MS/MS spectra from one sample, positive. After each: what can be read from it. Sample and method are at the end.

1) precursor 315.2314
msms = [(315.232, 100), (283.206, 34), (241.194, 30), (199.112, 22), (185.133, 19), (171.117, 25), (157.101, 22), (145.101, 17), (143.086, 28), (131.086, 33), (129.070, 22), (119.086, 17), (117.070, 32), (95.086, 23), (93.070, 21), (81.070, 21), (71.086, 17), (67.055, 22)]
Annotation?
Composition C21H31O2+; not identified further. Eluted at 1.3 min.
Fragment ions: 67.055 C5H7+ | 71.086 C5H11+ | 81.070 C6H9+ | 93.070 C7H9+ | 95.086 C7H11+ | 117.070 C9H9+ (loss of C12H22O2) | 119.086 C9H11+ (loss of C12H20O2) | 129.070 C10H9+ (loss of C11H22O2) | 131.086 C10H11+ (loss of C11H20O2) | 143.086 C11H11+ (loss of C10H20O2) | 145.101 C11H13+ (loss of C10H18O2) | 157.101 C12H13+ (loss of C9H18O2) | 171.117 C13H15+ (loss of C8H16O2) | 185.133 C14H17+ (loss of C7H14O2) | 199.112 C14H15O+ (loss of C7H16O) | 241.194 C18H25+ (loss of C3H6O2) | 283.206 C20H27O+ (loss of CH4O) | 315.232 precursor

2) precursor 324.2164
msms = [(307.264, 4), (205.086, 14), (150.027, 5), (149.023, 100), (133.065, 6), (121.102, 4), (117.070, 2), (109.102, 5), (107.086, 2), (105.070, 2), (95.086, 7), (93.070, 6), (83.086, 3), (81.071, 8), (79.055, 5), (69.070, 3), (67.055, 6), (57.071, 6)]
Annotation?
Ion C18H30NO4+, likely [M+NH4]+ of C18H26O4; structure open. Likely class: Benzene and substituted derivatives. Eluted at 1.3 min.
Fragment ions: 57.071 C4H9+ | 67.055 C5H7+ | 79.055 C6H7+ | 81.071 C6H9+ | 93.070 C7H9+ | 95.086 C7H11+ | 109.102 C8H13+ | 121.102 C9H13+ | 133.065 C9H9O+ (loss of C9H21NO3) | 149.023 C8H5O3+ (loss of C10H25NO)

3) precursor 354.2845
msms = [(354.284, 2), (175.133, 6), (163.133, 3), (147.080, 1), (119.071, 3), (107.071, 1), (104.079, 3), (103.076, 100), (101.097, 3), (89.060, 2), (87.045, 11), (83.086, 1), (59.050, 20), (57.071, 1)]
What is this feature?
Ion C17H40NO6+, likely [M+NH4]+ of C17H36O6; structure open. Likely class: Organooxygen compounds. Eluted at 1.4 min.
Fragment ions: 59.050 C3H7O+ | 87.045 C4H7O2+ | 103.076 C5H11O2+ | 175.133 C9H19O3+ (loss of C8H21NO3) | 354.284 precursor
Ranked candidates for C17H36O6 [M+NH4]+: 0.42 CCCCOCCOCCOCOCCOCCOCCCC | 0.58 not listed

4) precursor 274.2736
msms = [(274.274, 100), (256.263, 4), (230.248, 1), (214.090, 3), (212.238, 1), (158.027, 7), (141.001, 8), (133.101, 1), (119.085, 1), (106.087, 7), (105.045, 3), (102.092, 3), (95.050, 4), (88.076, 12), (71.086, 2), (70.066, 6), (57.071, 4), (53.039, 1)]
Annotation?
Composition C16H36NO2+; not identified further. Likely class: Fatty Acyls. Eluted at 1.4 min.
Fragment ions: 53.039 C4H5+ | 57.071 C4H9+ | 71.086 C5H11+ | 212.238 C14H30N+ (loss of C2H6O2) | 230.248 C14H32NO+ (loss of C2H4O) | 256.263 C16H34NO+ (loss of H2O) | 274.274 precursor

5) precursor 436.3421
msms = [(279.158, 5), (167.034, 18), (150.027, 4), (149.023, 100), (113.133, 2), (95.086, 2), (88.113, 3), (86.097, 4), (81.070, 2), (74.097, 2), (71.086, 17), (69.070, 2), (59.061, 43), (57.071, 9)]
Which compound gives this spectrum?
Ion C26H46NO4+, likely [M+NH4]+ of C26H42O4; structure open. Likely class: Benzene and substituted derivatives. Eluted at 1.4 min.
Fragment ions: 57.071 C4H9+ | 71.086 C5H11+ | 149.023 C8H5O3+ | 167.034 C8H7O4+ | 279.158 C16H23O4+ (loss of C10H23N)

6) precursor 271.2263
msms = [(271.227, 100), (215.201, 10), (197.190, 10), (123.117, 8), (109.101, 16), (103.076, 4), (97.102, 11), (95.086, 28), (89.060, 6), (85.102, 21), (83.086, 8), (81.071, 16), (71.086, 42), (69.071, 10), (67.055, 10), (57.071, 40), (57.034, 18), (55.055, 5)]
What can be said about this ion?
Composition C16H31O3+; not identified further. Possibly formed in the source. Eluted at 1.4 min.
Fragment ions: 55.055 C4H7+ | 57.034 C3H5O+ | 57.071 C4H9+ | 67.055 C5H7+ | 69.071 C5H9+ | 71.086 C5H11+ | 81.071 C6H9+ (loss of C10H22O3) | 83.086 C6H11+ (loss of C10H20O3) | 85.102 C6H13+ (loss of C10H18O3) | 95.086 C7H11+ (loss of C9H20O3) | 97.102 C7H13+ (loss of C9H18O3) | 103.076 C5H11O2+ (loss of C11H20O) | 109.101 C8H13+ (loss of C8H18O3) | 123.117 C9H15+ (loss of C7H16O3) | 197.190 C13H25O+ (loss of C3H6O2) | 215.201 C13H27O2+ (loss of C3H4O) | 271.227 precursor

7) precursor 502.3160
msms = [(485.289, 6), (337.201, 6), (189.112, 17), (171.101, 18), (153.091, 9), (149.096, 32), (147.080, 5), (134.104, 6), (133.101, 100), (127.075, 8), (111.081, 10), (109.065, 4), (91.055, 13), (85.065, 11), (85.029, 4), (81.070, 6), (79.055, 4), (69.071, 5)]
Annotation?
[M+NH4]+ of C29H40O6; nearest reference CCCc1ccc(C2OC(C(O)CO)C3OC(c4ccc(CCC)cc4)OC(CCC)C3O2)cc1, or a close isomer. Compound class: Benzenoids > Benzene and substituted derivatives. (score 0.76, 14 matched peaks). Eluted at 1.5 min.
Fragment ions: 79.055 C6H7+ | 85.065 C5H9O+ | 91.055 C7H7+ | 109.065 C7H9O+ | 133.101 C10H13+ | 147.080 C10H11O+ | 149.096 C10H13O+ | 153.091 C9H13O2+ | 171.101 C9H15O3+ | 189.112 C9H17O4+ | 485.289 C29H41O6+ (loss of NH3)

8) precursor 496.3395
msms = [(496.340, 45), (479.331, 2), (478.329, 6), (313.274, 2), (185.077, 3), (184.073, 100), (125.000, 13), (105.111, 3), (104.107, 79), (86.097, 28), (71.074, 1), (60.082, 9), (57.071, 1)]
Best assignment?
Fragments are those of a lysophosphatidylcholine. Mass fits LPC 16:0, C24H50NO7P, as [M+H]+. Eluted at 1.5 min.
Fragment ions: 60.082 C3H10N+ | 86.097 C5H12N+ | 104.107 C5H14NO+ | 125.000 C2H6O4P+ | 478.329 C24H49NO6P+ (loss of H2O) | 496.340 precursor

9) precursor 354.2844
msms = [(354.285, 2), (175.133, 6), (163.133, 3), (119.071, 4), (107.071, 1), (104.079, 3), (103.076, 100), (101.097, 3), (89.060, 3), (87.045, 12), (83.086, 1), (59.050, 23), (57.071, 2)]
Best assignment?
Ion C17H40NO6+, likely [M+NH4]+ of C17H36O6; structure open. Likely class: Organooxygen compounds. Eluted at 1.5 min.
Fragment ions: 59.050 C3H7O+ | 87.045 C4H7O2+ | 103.076 C5H11O2+ | 175.133 C9H19O3+ (loss of C8H21NO3) | 354.285 precursor
Ranked candidates for C17H36O6 [M+NH4]+: 0.42 CCCCOCCOCCOCOCCOCCOCCCC | 0.58 not listed

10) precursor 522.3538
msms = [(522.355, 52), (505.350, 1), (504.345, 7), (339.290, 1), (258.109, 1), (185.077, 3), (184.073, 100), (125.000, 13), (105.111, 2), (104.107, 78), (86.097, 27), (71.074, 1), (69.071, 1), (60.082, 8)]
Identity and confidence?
Fragments are those of a lysophosphatidylcholine. Mass fits LPC 18:1, C26H52NO7P, as [M+H]+. Double-bond position and branching are not determined. Eluted at 1.6 min.
Fragment ions: 60.082 C3H10N+ | 86.097 C5H12N+ | 104.107 C5H14NO+ | 125.000 C2H6O4P+ | 504.345 C26H51NO6P+ (loss of H2O) | 522.355 precursor

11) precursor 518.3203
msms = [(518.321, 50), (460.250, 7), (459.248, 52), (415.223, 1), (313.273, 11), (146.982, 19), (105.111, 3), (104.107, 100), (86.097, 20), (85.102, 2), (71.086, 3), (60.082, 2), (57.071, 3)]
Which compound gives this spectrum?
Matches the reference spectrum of LPC 16:0: C24H50NO7P, ion [M+Na]+. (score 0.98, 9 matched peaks). Eluted at 1.6 min.
Fragment ions: 57.071 C4H9+ | 60.082 C3H10N+ | 71.086 C5H11+ | 86.097 C5H12N+ | 104.107 C5H14NO+ | 146.982 C2H5NaO4P+ | 313.273 C19H37O3+ | 415.223 C19H37NaO6P+ (loss of C5H13NO) | 459.248 C21H41NaO7P+ (loss of C3H9N) | 518.321 precursor

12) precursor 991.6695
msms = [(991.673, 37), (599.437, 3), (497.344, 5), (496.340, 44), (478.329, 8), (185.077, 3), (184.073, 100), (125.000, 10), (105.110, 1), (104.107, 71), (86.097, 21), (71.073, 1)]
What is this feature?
Composition C48H101N2O14P2+; not identified further. Likely class: Glycerophospholipids. Eluted at 1.6 min.
Fragment ions: 86.097 C5H12N+ | 104.107 C5H14NO+ | 125.000 C2H6O4P+ | 478.329 C24H49NO6P+ | 991.673 precursor

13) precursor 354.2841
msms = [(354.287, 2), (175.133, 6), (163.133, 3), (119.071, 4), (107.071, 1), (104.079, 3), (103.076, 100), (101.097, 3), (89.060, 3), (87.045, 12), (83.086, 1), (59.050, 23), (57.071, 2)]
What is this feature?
Ion C17H40NO6+, likely [M+NH4]+ of C17H36O6; structure open. Likely class: Organooxygen compounds. Eluted at 1.7 min.
Fragment ions: 59.050 C3H7O+ | 87.045 C4H7O2+ | 103.076 C5H11O2+ | 175.133 C9H19O3+ (loss of C8H21NO3) | 354.287 precursor
Ranked candidates for C17H36O6 [M+NH4]+: 0.42 CCCCOCCOCCOCOCCOCCOCCCC | 0.58 not listed

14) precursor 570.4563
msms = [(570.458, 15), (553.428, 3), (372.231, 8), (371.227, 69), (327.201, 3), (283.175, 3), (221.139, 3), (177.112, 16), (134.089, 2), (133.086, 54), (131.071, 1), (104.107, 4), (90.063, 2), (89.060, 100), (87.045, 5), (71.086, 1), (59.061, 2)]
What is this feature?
Ion C29H64NO9+, likely [M+NH4]+ of C29H60O9; structure open. Likely class: Organooxygen compounds. Eluted at 1.7 min.
Fragment ions: 87.045 C4H7O2+ | 89.060 C4H9O2+ | 133.086 C6H13O3+ | 177.112 C8H17O4+ | 371.227 C16H35O9+ (loss of C13H29N) | 570.458 precursor
Ranked candidates for C29H60O9 [M+NH4]+: 0.26 CCCCCCCCCCCC(C)OCCOCCOCCOCCOCCOCCOCCOCCO | 0.14 CCCCCCCCCCCCCOCCOCCOCCOCCOCCOCCOCCOCCO | 0.04 CCCCCCCCCCC(CC)OCCOCCOCCOCCOCCOCCOCCOCCO (in silico) | 0.03 CCCCCCC(CCCCCC)OCCOCCOCCOCCOCCOCCOCCOCCO (in silico) | 0.53 not listed

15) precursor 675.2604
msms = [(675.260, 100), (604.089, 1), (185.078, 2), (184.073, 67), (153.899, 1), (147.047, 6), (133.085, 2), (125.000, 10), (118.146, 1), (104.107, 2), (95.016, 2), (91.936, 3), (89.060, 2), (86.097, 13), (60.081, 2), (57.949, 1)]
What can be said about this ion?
No annotation. Eluted at 1.7 min.

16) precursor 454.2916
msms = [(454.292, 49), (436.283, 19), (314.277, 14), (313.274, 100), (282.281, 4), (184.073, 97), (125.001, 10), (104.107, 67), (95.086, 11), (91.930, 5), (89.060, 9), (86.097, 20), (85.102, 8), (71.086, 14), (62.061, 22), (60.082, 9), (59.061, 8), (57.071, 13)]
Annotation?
Composition C21H45NO7P+; not identified further. Likely class: Glycerophospholipids. Eluted at 1.7 min.
Fragment ions: 57.071 C4H9+ | 60.082 C3H10N+ | 62.061 C2H8NO+ | 71.086 C5H11+ | 85.102 C6H13+ | 86.097 C5H12N+ | 89.060 C4H9O2+ | 95.086 C7H11+ | 104.107 C5H14NO+ | 125.001 C2H6O4P+ | 282.281 C18H36NO+ (loss of C3H9O6P) | 313.274 C19H37O3+ (loss of C2H8NO4P) | 436.283 C21H43NO6P+ (loss of H2O) | 454.292 precursor

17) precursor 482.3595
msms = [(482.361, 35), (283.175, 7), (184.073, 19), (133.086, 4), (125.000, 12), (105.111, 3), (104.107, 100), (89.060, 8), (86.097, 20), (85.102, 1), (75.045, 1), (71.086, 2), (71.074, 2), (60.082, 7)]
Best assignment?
LPC O-16:0, C24H52NO6P, [M+H]+ (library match). The spectrum gives chain length, not branching or attachment site. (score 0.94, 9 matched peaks). Eluted at 1.7 min.
Fragment ions: 60.082 C3H10N+ | 71.086 C5H11+ | 75.045 C3H7O2+ | 85.102 C6H13+ | 86.097 C5H12N+ | 104.107 C5H14NO+ | 125.000 C2H6O4P+ | 482.361 precursor

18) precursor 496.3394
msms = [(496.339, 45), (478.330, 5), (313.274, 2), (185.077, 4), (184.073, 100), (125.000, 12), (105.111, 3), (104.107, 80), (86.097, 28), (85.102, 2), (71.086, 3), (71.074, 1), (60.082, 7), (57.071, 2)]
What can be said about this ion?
LPC 16:0, C24H50NO7P, [M+H]+; lysophosphatidylcholine by its class-specific fragments. Eluted at 1.8 min.
Fragment ions: 60.082 C3H10N+ | 86.097 C5H12N+ | 104.107 C5H14NO+ | 125.000 C2H6O4P+ | 478.330 C24H49NO6P+ (loss of H2O) | 496.339 precursor

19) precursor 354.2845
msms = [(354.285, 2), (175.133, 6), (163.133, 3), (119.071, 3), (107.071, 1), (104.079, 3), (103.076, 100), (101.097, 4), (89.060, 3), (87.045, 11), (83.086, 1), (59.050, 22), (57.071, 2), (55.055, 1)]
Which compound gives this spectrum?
Ion C17H40NO6+, likely [M+NH4]+ of C17H36O6; structure open. Likely class: Organooxygen compounds. Eluted at 1.8 min.
Fragment ions: 59.050 C3H7O+ | 87.045 C4H7O2+ | 103.076 C5H11O2+ | 175.133 C9H19O3+ (loss of C8H21NO3) | 354.285 precursor
Ranked candidates for C17H36O6 [M+NH4]+: 0.42 CCCCOCCOCCOCOCCOCCOCCCC | 0.58 not listed

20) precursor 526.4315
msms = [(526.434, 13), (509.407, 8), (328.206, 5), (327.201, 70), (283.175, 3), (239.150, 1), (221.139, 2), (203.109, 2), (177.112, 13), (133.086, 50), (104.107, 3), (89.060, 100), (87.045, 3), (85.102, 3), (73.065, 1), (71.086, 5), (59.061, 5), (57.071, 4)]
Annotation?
Ion C27H60NO8+, likely [M+NH4]+ of C27H56O8; structure open. Likely class: Organooxygen compounds. Eluted at 1.9 min.
Fragment ions: 71.086 C5H11+ | 327.201 C14H31O8+ (loss of C13H29N) | 509.407 C27H57O8+ (loss of NH3) | 526.434 precursor
Ranked candidates for C27H56O8 [M+NH4]+: 0.19 CCCCCCCCCCCCCOCCOCCOCCOCCOCCOCCOCCO | 0.10 CCCCCCCCCCCC(C)OCCOCCOCCOCCOCCOCCOCCO (in silico) | 0.71 not listed

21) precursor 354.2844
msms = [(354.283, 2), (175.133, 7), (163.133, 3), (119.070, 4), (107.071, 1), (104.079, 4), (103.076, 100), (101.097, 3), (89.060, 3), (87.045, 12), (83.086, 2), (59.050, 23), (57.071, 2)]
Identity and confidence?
Ion C17H40NO6+, likely [M+NH4]+ of C17H36O6; structure open. Likely class: Organooxygen compounds. Eluted at 2.0 min.
Fragment ions: 59.050 C3H7O+ | 87.045 C4H7O2+ | 103.076 C5H11O2+ | 175.133 C9H19O3+ (loss of C8H21NO3) | 354.283 precursor
Ranked candidates for C17H36O6 [M+NH4]+: 0.42 CCCCOCCOCCOCOCCOCCOCCCC | 0.58 not listed

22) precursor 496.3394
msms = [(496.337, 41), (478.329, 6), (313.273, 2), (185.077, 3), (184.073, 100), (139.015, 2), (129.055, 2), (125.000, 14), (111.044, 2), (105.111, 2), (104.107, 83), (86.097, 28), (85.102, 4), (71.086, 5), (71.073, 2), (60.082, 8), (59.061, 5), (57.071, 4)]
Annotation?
Level 3: LPC 16:0 | C24H50NO7P | [M+H]+. The spectrum gives chain length, not branching or attachment site. Eluted at 2.0 min.
Fragment ions: 57.071 C4H9+ | 60.082 C3H10N+ | 71.086 C5H11+ | 86.097 C5H12N+ | 104.107 C5H14NO+ | 125.000 C2H6O4P+ | 478.329 C24H49NO6P+ (loss of H2O) | 496.337 precursor

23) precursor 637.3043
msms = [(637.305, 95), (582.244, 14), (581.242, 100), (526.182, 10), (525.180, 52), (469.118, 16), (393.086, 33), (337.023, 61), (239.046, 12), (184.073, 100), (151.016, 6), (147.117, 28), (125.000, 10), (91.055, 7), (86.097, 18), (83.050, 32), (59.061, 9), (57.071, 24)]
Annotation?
No confident match or formula. Eluted at 2.0 min.

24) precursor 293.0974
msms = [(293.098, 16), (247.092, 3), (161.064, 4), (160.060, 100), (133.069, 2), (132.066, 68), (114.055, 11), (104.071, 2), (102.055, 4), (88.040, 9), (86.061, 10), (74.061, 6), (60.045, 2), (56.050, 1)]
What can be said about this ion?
Putatively EDTA (C10H16N2O8, [M+H]+): O=C(O)CN(CCN(CC(=O)O)CC(=O)O)CC(=O)O. Belongs to Organic acids and derivatives > Carboxylic acids and derivatives. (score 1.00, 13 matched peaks). Eluted at 2.0 min.
Fragment ions: 56.050 C3H6N+ | 60.045 C2H6NO+ | 74.061 C3H8NO+ | 86.061 C4H8NO+ | 88.040 C3H6NO2+ | 102.055 C4H8NO2+ (loss of C6H9NO6) | 104.071 C4H10NO2+ (loss of C6H7NO6) | 114.055 C5H8NO2+ (loss of C5H9NO6) | 132.066 C5H10NO3+ (loss of C5H7NO5) | 160.060 C6H10NO4+ (piece *CCN(CC(=O)O)CC(=O)O) | 247.092 C9H15N2O6+ (loss of CH2O2) | 293.098 precursor

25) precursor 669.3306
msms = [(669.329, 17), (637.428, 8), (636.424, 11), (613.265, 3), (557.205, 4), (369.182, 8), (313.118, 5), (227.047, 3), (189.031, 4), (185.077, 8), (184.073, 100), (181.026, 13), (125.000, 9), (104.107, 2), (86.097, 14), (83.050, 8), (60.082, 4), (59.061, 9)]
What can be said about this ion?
Formula only (level 4): ion C36H42FN8O4+; adduct uncertain. Eluted at 2.0 min.
Fragment ions: 59.061 C2H7N2+ | 83.050 C5H7O+ | 86.097 C5H12N+ | 669.329 precursor

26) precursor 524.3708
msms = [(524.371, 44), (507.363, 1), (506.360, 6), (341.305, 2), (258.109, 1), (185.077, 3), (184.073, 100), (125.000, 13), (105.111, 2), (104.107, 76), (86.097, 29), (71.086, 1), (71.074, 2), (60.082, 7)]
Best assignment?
Lipid: LPC 18:0 (C26H54NO7P, [M+H]+). Eluted at 2.1 min.
Fragment ions: 60.082 C3H10N+ | 86.097 C5H12N+ | 104.107 C5H14NO+ | 125.000 C2H6O4P+ | 506.360 C26H53NO6P+ (loss of H2O) | 524.371 precursor

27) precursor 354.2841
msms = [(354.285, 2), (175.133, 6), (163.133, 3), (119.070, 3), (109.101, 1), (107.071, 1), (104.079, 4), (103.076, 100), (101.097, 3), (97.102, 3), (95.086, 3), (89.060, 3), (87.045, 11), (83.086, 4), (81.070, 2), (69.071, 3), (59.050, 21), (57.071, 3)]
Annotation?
Ion C17H40NO6+, likely [M+NH4]+ of C17H36O6; structure open. Eluted at 2.1 min.
Fragment ions: 59.050 C3H7O+ | 83.086 C6H11+ | 87.045 C4H7O2+ | 103.076 C5H11O2+ | 175.133 C9H19O3+ (loss of C8H21NO3) | 354.285 precursor
Ranked candidates for C17H36O6 [M+NH4]+: 0.42 CCCCOCCOCCOCOCCOCCOCCCC | 0.58 not listed

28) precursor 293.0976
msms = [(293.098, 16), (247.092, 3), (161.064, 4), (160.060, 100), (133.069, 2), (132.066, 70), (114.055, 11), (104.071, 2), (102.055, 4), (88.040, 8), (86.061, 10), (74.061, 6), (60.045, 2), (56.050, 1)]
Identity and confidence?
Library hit: EDTA; C10H16N2O8; [M+H]+; O=C(O)CN(CCN(CC(=O)O)CC(=O)O)CC(=O)O. Belongs to Organic acids and derivatives / Carboxylic acids and derivatives. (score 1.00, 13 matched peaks). Eluted at 2.1 min.
Fragment ions: 56.050 C3H6N+ | 60.045 C2H6NO+ | 74.061 C3H8NO+ | 86.061 C4H8NO+ | 88.040 C3H6NO2+ | 102.055 C4H8NO2+ (loss of C6H9NO6) | 104.071 C4H10NO2+ (loss of C6H7NO6) | 114.055 C5H8NO2+ (loss of C5H9NO6) | 132.066 C5H10NO3+ (loss of C5H7NO5) | 160.060 C6H10NO4+ (piece *CCN(CC(=O)O)CC(=O)O) | 247.092 C9H15N2O6+ (loss of CH2O2) | 293.098 precursor

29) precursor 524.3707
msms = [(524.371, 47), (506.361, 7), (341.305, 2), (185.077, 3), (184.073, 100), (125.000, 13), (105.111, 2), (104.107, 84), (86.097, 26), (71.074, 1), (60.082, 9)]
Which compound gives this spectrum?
Level 3: LPC 18:0 | C26H54NO7P | [M+H]+. Branching and the place of the chain on the backbone are not determined. Eluted at 2.2 min.
Fragment ions: 60.082 C3H10N+ | 86.097 C5H12N+ | 104.107 C5H14NO+ | 125.000 C2H6O4P+ | 506.361 C26H53NO6P+ (loss of H2O) | 524.371 precursor

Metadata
Species: Homo sapiens
Material: plasma
Extract: chloroform/methanol (2:1)
Study: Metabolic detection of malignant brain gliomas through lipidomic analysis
Keywords: Malignant brain gliomas, Lipidomics
Accession: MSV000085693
